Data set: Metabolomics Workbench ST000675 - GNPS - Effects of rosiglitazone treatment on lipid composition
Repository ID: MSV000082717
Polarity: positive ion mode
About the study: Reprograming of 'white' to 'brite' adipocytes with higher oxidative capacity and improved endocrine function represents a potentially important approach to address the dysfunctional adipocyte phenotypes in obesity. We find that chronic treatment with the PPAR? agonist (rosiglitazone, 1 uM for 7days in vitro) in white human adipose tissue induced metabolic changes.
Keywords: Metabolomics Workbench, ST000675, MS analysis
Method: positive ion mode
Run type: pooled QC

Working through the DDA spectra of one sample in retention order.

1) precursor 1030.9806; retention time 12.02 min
ions = [(547.4760, 1), (575.5026, 9, "C37H67O4+"), (589.5170, 1, "C38H69O4+"), (603.5294, 10), (617.5463, 1), (631.5635, 2), (701.6422, 1, "C46H85O4+"), (703.6574, 1, "C46H87O4+"), (717.6703, 1), (729.6666, 2, "C47H87NO4+•"), (731.6897, 20, "C48H91O4+"), (733.7051, 12, "C48H93O4+"), (745.7116, 1), (757.7047, 10, "C50H93O4+"), (759.7236, 3, "C50H95O4+"), (935.5560, 1), (1013.9600, 1), (1030.9697, 100, "C66H128NO6+ precursor")]
ID: Ion formula probably C66H128NO6+.

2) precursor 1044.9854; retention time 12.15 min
ions = [(575.5057, 3, "C37H67O4+"), (603.5306, 24), (631.5665, 3, "C41H75O4+"), (659.5983, 2, "C43H79O4+"), (687.6266, 2), (715.6599, 1), (717.6730, 3, "C47H89O4+"), (743.6920, 2, "C49H91O4+"), (745.7067, 44, "C49H93O4+"), (747.7209, 5, "C49H95O4+"), (771.7243, 3, "C51H95O4+"), (773.7432, 2, "C51H97O4+"), (1027.9633, 1), (1044.9899, 100, "C67H130NO6+ precursor")]
ID: Ion formula probably C67H130NO6+.

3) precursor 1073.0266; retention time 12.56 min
ions = [(575.5016, 2), (603.5342, 19, "C39H71O4+"), (687.6282, 2, "C45H83O4+"), (771.7216, 2, "C51H95O4+"), (773.7363, 39, "C51H97O4+"), (775.7519, 4, "C51H99O4+"), (799.7516, 1), (801.7675, 1), (1055.9801, 1), (1073.0190, 100, "C69H134NO6+ precursor")]
ID: Ion formula probably C69H134NO6+.

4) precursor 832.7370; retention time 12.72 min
ions = [(533.4622, 5), (535.4711, 22, "C34H63O4+"), (537.4851, 1), (537.5104, 1), (547.4548, 2), (547.4741, 7, "C35H63O4+"), (549.4772, 1), (549.5057, 1), (552.5251, 1), (559.4773, 3), (561.4873, 15, "C36H65O4+"), (561.5215, 1), (573.4872, 12, "C37H65O4+"), (575.5054, 25, "C37H67O4+"), (587.4933, 1), (587.5114, 2), (589.5173, 2, "C38H69O4+"), (601.5301, 4), (725.3530, 1), (745.4871, 1), (815.7274, 4), (832.7396, 100, "C52H98NO6+ precursor")]
ID: Level 3: TG 49:3 | C52H94O6 | [M+NH4]+. Sum composition; the individual chains are not resolved.

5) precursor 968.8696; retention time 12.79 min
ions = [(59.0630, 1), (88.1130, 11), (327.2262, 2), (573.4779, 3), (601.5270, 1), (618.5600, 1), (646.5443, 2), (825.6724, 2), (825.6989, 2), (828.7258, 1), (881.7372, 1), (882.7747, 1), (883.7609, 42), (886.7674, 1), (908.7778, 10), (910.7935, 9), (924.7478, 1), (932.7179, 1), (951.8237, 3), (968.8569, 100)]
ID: No annotation.

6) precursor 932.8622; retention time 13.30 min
ions = [(74.0975, 1), (102.1267, 1), (577.5192, 1, "C37H69O4+"), (603.5353, 7, "C39H71O4+"), (604.5407, 2), (605.5503, 6, "C39H73O4+"), (630.5590, 1), (631.5645, 7, "C41H75O4+"), (632.5704, 4), (633.5787, 18), (635.5872, 1), (659.6009, 1, "C43H79O4+"), (915.8341, 1, "C59H111O6+ (NH3 lost)"), (932.8585, 100, "C59H114NO6+ precursor")]
ID: triacylglycerol; TG 56:2; C59H110O6; [M+NH4]+. Sum composition; the individual chains are not resolved.

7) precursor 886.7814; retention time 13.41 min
ions = [(573.4889, 2, "C37H65O4+"), (587.5015, 10, "C38H67O4+"), (589.5192, 14, "C38H69O4+"), (591.5355, 1, "C38H71O4+"), (599.4984, 4), (601.5183, 13, "C39H69O4+"), (603.5416, 1), (615.5318, 1), (826.4514, 1), (869.7469, 4), (869.7886, 1), (886.7816, 100, "C56H104NO6+ precursor")]
ID: Composition C56H104NO6+; not identified further. Likely class: Glycerolipids. Confidence 0.99.

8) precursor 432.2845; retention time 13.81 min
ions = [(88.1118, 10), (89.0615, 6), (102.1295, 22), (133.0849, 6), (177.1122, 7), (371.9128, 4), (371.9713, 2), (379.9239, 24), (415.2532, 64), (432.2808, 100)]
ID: Unknown.

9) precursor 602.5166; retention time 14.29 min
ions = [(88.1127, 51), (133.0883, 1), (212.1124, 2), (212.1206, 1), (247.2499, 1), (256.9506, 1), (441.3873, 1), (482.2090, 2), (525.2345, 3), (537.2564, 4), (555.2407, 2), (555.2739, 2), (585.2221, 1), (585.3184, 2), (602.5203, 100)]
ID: Unassigned.

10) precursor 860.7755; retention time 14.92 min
ions = [(263.2292, 1), (561.4915, 13, "C36H65O4+"), (563.5060, 19, "C36H67O4+"), (575.5058, 10, "C37H67O4+"), (587.5030, 7, "C38H67O4+"), (589.5165, 6), (601.5226, 13, "C39H69O4+"), (603.5271, 5, "C38H69NO4+•"), (800.4215, 2), (800.4626, 2), (843.7272, 3), (860.7720, 100, "C54H102NO6+ precursor")]
ID: Composition C54H102NO6+; not identified further. Likely class: Glycerolipids. Confidence 1.00.

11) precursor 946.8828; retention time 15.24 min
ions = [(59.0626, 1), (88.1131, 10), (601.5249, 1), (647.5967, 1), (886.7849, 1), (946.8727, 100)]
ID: No confident match or formula.

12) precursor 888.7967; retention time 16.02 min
ions = [(575.5005, 2), (589.5182, 21, "C38H69O4+"), (591.5379, 12, "C38H71O4+"), (601.5200, 10, "C39H69O4+"), (603.5328, 6, "C39H71O4+"), (615.5176, 1), (828.4669, 3), (871.7696, 3), (888.7991, 100, "C56H106NO6+ precursor")]
ID: triacylglycerol; TG 53:3; C56H102O6; [M+NH4]+.

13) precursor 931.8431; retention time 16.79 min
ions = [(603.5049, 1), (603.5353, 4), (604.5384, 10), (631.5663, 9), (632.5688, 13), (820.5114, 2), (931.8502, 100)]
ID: No confident match or formula.

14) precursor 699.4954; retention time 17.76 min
ions = [(579.5342, 20, "C35H72NaO4+"), (601.5181, 27, "C37H70NaO4+ (H3PO4 lost)"), (699.4930, 100, "C37H73NaO8P+ precursor")]
ID: Ion C37H73NaO8P+, likely [M+Na]+ of C37H73O8P; structure open. Likely class: Glycerophospholipids. Confidence 0.99.
